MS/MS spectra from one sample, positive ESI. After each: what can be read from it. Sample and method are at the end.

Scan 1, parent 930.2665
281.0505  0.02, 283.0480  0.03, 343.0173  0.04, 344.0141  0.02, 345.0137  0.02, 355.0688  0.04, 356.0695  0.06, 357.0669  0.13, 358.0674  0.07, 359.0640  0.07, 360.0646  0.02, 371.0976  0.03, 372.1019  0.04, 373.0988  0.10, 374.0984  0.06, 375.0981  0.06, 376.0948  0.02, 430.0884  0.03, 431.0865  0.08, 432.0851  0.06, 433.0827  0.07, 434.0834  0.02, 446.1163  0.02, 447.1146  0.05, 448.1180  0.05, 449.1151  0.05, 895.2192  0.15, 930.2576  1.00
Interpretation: No annotation. It comes off at 6.8 min.

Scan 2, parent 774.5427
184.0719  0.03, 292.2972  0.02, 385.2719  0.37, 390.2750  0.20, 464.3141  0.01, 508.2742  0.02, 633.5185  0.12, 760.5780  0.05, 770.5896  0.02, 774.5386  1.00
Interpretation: Ion formula C45H77NO7P+; adduct and structure open. Likely class: Glycerophospholipids. It comes off at 6.7 min.
Peak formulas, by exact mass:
390.2750 C20H41NO4P+
774.5386 precursor

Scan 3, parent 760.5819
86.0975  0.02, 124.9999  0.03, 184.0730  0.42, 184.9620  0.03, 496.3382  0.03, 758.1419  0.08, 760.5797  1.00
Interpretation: Level 3: PC 34:1 | C42H82NO8P | [M+H]+. Only the total of carbons and double bonds is known. It comes off at 6.6 min.
Peak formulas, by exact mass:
124.9999 C2H6O4P+
184.0730 C5H15NO4P+
496.3382 C24H51NO7P+
760.5797 precursor

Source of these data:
Run type: pooled QC
Project: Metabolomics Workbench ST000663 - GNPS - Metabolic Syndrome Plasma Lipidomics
